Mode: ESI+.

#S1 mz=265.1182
83.0610 4 C4H7N2+
84.0450 21 C4H6NO+
91.0547 16 C7H7+ benzyl/tropylium
101.0713 5 C4H9N2O+
129.0660 13 C5H9N2O2+
130.0500 100 C5H8NO3+ (*C(CCC(=N)O)C(=O)O)
136.0757 15 C8H10NO+ (*N=C(O)Cc1ccccc1)
147.0765 12 C5H11N2O3+
Call: Phenylacetylglutamine, C13H16N2O4, [M+H]+, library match (level 2). SMILES N=C(O)CCC(N=C(O)Cc1ccccc1)C(=O)O. Compound class: Organic acids and derivatives > Carboxylic acids and derivatives. tR 2.0 min.

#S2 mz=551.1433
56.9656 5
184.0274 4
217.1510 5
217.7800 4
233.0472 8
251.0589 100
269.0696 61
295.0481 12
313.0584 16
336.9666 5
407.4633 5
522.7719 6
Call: Unassigned. tR 3.1 min.

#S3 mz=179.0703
55.0188 6 C3H3O+
55.9353 7
76.0224 5
79.0550 13 C6H7+
88.9689 5
91.0548 18 C7H7+
93.0706 5 C7H9+
103.0546 5 C8H7+
105.0703 34 C8H9+
119.0494 33 C8H7O+
123.0807 6 C8H11O+
128.9507 18
133.0649 43 C9H9O+
146.9615 15
151.0757 13 C9H11O2+
155.9753 8
161.0597 25 C10H9O2+
179.0705 100 C10H11O3+ precursor
Call: Composition C10H11O3+; not identified further. tR 3.1 min.

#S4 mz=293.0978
74.0608 4 C3H8NO+
86.0606 6 C4H8NO+
88.0398 6 C3H6NO2+
114.0552 8 C5H8NO2+
132.0657 61 C5H10NO3+
160.0605 100 C6H10NO4+ (*CCN(CC(=O)O)CC(=O)O)
293.0990 11 C10H17N2O8+ precursor
Call: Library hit: EDTA; C10H16N2O8; [M+H]+; O=C(O)CN(CCN(CC(=O)O)CC(=O)O)CC(=O)O. Class: Organic acids and derivatives > Carboxylic acids and derivatives. tR 3.3 min.

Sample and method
Sample origin: Homo sapiens
Mass spectrometer: Q Exactive
Study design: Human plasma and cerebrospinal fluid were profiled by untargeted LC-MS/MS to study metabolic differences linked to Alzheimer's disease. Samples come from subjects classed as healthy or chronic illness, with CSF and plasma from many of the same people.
Clinical group: healthy
Method: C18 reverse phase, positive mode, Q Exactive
Extract: methanol-water (4:1)
Material: blood plasma
Dataset: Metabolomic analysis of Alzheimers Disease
Keywords: Alzheimer's, Plasma, CSF
